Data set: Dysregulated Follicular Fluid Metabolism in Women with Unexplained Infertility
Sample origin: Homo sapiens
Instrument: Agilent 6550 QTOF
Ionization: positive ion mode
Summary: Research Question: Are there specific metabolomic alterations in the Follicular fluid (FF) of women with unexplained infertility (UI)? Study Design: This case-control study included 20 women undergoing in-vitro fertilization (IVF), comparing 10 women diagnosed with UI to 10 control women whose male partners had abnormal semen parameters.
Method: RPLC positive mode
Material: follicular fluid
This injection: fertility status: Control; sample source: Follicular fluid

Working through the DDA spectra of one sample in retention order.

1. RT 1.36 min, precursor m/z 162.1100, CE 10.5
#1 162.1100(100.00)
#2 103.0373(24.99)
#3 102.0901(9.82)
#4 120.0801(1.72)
Ion formula C7H16NO3+; adduct and structure open. Class: Organonitrogen compounds.
Peak assignments: 102.0901 C5H12NO+ loss of C2H4O2; 103.0373 C4H7O3+ loss of C3H9N; 162.1100 precursor

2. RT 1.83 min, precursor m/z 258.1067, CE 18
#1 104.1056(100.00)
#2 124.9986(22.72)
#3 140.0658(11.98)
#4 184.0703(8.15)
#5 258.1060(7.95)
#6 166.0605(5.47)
Ion formula C8H21NO6P+; adduct and structure open. Class: Glycerophospholipids.
Peak assignments: 104.1056 C5H14NO+; 124.9986 C2H6O4P+; 166.0605 C5H13NO3P+ loss of C3H8O3; 258.1060 precursor

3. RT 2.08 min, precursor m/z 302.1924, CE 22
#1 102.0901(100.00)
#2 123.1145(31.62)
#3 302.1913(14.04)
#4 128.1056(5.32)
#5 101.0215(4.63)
Ion C15H28NO5+, likely [M+H]+ of C15H27NO5; structure open.
Peak assignments: 101.0215 C4H5O3+; 102.0901 C5H12NO+; 128.1056 C7H14NO+; 302.1913 precursor
Candidates for C15H27NO5 [M+H]+, with the chance of each: CC1(C)CC(OC(=O)CCC(=O)O)CC(C)(C)N1CCO: 58%; CC1(C)CC(O)CC(C)(C)N1CCOC(=O)CCC(=O)O: 5%; CCON1C(C)(C)CC(OC(=O)CCC(=O)O)CC1(C)C: 4%; CC(O)N1C(C)(C)CC(OC(=O)CCC(=O)O)CC1(C)C: 3%; none of these: 30%

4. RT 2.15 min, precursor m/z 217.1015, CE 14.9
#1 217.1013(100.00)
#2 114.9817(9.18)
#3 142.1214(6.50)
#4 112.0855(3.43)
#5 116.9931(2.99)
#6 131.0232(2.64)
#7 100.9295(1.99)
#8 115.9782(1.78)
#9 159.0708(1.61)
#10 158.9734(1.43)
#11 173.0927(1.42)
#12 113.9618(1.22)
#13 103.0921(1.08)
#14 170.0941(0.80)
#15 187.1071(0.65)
Not annotated.

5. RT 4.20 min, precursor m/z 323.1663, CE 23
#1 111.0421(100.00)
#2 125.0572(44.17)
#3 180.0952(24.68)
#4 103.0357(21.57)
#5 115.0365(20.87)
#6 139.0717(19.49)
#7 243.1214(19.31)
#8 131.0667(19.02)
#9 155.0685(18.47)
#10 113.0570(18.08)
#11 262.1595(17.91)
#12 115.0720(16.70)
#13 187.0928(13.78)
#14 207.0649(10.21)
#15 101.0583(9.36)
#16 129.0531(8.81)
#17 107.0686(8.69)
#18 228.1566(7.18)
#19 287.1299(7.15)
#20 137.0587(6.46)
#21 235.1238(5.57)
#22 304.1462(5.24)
No confident match or formula.

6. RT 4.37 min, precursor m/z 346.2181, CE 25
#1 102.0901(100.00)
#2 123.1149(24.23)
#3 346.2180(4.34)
Ion C17H32NO6+, likely [M+H]+ of C17H31NO6; structure open.
Peak assignments: 102.0901 C5H12NO+; 123.1149 C9H15+; 346.2180 precursor
Candidates for C17H31NO6 [M+H]+, with the chance of each: CC1(C)CC(OC(=O)CCC(=O)OCCO)CC(C)(C)N1CCO (in silico): 16%; CC1(C)CC(OCCOC(=O)CCC(=O)O)CC(C)(C)N1CCO (in silico): 5%; none of these: 79%

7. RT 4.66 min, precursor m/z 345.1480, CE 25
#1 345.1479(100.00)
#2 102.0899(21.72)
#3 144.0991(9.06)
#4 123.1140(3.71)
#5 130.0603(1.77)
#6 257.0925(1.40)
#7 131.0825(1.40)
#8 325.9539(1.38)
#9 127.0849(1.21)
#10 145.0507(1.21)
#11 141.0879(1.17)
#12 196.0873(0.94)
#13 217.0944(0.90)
No annotation.

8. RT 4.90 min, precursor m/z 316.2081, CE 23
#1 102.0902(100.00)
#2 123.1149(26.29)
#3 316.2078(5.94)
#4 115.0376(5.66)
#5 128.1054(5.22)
Ion C16H30NO5+, likely [M+H]+ of C16H29NO5; structure open. Class: Fatty Acyls.
Peak assignments: 102.0902 C5H12NO+; 115.0376 C5H7O3+; 123.1149 C9H15+; 128.1054 C7H14NO+; 316.2078 precursor
Candidates for C16H29NO5 [M+H]+, with the chance of each: COC(=O)CCC(=O)OCCN1C(C)(C)CC(O)CC1(C)C: 8%; CC1(C)CC(OC(=O)CCCC(=O)O)CC(C)(C)N1CCO (in silico): 3%; COC(=O)CCC(=O)OC1CC(C)(C)N(CCO)C(C)(C)C1 (in silico): 3%; none of these: 86%

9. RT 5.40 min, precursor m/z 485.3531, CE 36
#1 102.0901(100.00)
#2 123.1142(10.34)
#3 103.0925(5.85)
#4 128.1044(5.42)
Ion C26H49N2O6+, likely [M+H]+ of C26H48N2O6; structure open. Class: Piperidines.
Peak assignments: 102.0901 C5H12NO+
Candidates for C26H48N2O6 [M+H]+, with the chance of each: CC1(C)CC(OC(=O)CCC(=O)OC2CC(C)(C)N(CCO)C(C)(C)C2)CC(C)(C)N1CCO: 60%; CCON1C(C)(C)CC(OC(=O)CCC(=O)OC2CC(C)(C)N(OCC)C(C)(C)C2)CC1(C)C: 4%; none of these: 36%

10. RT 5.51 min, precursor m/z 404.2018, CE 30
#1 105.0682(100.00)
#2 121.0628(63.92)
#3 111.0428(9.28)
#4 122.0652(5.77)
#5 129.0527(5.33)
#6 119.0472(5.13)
Ion C22H30NO6+, likely [M+NH4]+ of C22H26O6; structure open.
Peak assignments: 105.0682 C8H9+; 111.0428 C6H7O2+; 119.0472 C8H7O+; 121.0628 C8H9O+; 129.0527 C6H9O3+
Candidates for C22H26O6 [M+NH4]+, with the chance of each: Cc1ccc(C2OC3COC(c4ccc(C)cc4)OC3C(C(O)CO)O2)cc1: 47%; Cc1ccc(C2OCC(C(O)C(O)C3COC(c4ccc(C)cc4)O3)O2)cc1: 9%; Cc1ccccc1C1OC2COC(c3ccccc3C)OC2C(C(O)CO)O1: 4%; Cc1ccc(C2OCC(C3OC(c4ccc(C)cc4)OC3C(O)CO)O2)cc1: 3%; none of these: 37%

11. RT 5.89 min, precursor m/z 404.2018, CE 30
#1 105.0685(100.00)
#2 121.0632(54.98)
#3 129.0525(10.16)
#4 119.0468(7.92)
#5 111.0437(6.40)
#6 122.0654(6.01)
Ion C22H30NO6+, likely [M+NH4]+ of C22H26O6; structure open.
Peak assignments: 105.0685 C8H9+; 111.0437 C6H7O2+; 121.0632 C8H9O+
Candidates for C22H26O6 [M+NH4]+, with the chance of each: Cc1ccc(C2OC3COC(c4ccc(C)cc4)OC3C(C(O)CO)O2)cc1: 47%; Cc1ccc(C2OCC(C(O)C(O)C3COC(c4ccc(C)cc4)O3)O2)cc1: 9%; Cc1ccccc1C1OC2COC(c3ccccc3C)OC2C(C(O)CO)O1: 4%; Cc1ccc(C2OCC(C3OC(c4ccc(C)cc4)OC3C(O)CO)O2)cc1: 3%; none of these: 37%

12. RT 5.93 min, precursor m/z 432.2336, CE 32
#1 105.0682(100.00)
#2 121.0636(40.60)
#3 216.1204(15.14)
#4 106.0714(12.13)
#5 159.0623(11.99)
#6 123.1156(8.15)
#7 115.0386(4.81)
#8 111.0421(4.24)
Ion C24H34NO6+, likely [M+NH4]+ of C24H30O6; structure open.
Peak assignments: 105.0682 C8H9+; 115.0386 C5H7O3+; 121.0636 C8H9O+; 123.1156 C9H15+; 216.1204 C10H18NO4+

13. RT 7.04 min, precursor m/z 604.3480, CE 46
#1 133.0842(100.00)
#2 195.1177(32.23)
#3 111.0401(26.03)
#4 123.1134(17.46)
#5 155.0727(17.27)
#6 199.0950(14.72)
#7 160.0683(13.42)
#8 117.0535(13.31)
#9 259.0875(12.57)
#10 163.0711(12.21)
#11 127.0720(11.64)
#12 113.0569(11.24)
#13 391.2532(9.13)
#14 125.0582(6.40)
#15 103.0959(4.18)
Unassigned.

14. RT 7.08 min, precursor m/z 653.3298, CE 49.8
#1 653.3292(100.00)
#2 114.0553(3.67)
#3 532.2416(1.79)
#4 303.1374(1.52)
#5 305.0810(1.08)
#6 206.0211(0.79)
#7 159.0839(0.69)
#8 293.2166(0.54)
No confident match or formula.

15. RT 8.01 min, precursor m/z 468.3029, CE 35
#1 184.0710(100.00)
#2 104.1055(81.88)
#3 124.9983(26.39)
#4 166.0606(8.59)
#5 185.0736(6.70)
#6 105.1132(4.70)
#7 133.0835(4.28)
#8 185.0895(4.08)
lysophosphatidylcholine; LPC 14:0; C22H46NO7P; [M+H]+. The spectrum gives chain length, not branching or attachment site.
Peak assignments: 104.1055 C5H14NO+; 124.9983 C2H6O4P+; 166.0606 C5H13NO3P+; 184.0710 C5H15NO4P+

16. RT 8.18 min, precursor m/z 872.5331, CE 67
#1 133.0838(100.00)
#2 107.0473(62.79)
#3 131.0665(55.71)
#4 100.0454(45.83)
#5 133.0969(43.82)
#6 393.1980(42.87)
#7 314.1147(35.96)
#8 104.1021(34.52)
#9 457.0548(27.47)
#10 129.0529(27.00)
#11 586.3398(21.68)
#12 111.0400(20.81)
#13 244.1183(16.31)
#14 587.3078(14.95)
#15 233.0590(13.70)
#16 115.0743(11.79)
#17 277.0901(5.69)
Unassigned.

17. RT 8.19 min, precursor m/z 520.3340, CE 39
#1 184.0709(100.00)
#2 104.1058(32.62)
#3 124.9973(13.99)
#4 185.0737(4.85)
Lipid: LPC 18:2 (C26H50NO7P, [M+H]+). The chain is known only by its carbons and double bonds.
Peak assignments: 104.1058 C5H14NO+; 184.0709 C5H15NO4P+

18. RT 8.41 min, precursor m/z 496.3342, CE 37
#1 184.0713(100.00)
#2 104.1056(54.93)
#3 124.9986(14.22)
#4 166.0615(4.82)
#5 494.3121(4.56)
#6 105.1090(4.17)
[M+H]+ of LPC 16:0, C24H50NO7P (rule-based lipid annotation).
Peak assignments: 104.1056 C5H14NO+; 124.9986 C2H6O4P+; 166.0615 C5H13NO3P+; 184.0713 C5H15NO4P+

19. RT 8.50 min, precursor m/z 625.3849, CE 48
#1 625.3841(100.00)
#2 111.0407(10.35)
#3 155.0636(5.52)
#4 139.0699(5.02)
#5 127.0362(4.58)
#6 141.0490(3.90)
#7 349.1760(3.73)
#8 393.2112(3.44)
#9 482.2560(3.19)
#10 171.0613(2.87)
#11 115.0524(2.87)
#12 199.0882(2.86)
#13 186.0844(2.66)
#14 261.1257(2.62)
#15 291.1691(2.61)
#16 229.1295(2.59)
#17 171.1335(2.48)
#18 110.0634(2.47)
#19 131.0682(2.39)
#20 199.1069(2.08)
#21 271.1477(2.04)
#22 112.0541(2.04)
Not annotated.

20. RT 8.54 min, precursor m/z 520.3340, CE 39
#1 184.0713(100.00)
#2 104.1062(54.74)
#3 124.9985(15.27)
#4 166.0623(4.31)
lysophosphatidylcholine; LPC 18:2; C26H50NO7P; [M+H]+.
Peak assignments: 104.1062 C5H14NO+; 124.9985 C2H6O4P+; 166.0623 C5H13NO3P+; 184.0713 C5H15NO4P+

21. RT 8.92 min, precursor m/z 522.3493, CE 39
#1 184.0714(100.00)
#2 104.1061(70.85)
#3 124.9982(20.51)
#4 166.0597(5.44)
[M+H]+ of LPC 18:1, C26H52NO7P (rule-based lipid annotation).
Peak assignments: 104.1061 C5H14NO+; 124.9982 C2H6O4P+; 184.0714 C5H15NO4P+

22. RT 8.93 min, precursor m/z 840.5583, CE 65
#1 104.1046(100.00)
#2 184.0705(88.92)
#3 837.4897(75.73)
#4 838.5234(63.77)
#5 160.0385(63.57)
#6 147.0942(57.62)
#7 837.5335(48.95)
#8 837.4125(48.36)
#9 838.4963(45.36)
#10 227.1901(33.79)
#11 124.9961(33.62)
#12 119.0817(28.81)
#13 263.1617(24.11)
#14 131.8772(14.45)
Unknown.

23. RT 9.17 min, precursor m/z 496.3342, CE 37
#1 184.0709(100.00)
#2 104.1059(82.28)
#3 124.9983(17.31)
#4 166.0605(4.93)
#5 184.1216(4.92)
Lipid: LPC 16:0 (C24H50NO7P, [M+H]+).
Peak assignments: 104.1059 C5H14NO+; 124.9983 C2H6O4P+; 166.0605 C5H13NO3P+; 184.0709 C5H15NO4P+

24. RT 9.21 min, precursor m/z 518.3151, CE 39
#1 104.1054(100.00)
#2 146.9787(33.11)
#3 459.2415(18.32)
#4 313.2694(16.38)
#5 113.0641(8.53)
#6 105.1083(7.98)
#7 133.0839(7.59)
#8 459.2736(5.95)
Lipid LPC 16:0 (C24H50NO7P, [M+Na]+); chains and positions are not fixed.
Peak assignments: 104.1054 C5H14NO+; 313.2694 C19H37O3+

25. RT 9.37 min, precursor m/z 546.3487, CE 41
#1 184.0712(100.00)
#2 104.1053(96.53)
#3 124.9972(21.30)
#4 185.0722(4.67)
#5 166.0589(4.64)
Ion formula C26H54NNaO7P+; adduct and structure open. Class: Glycerophospholipids. Another ion of the same compound would help confirm this.
Peak assignments: 104.1053 C5H14NO+
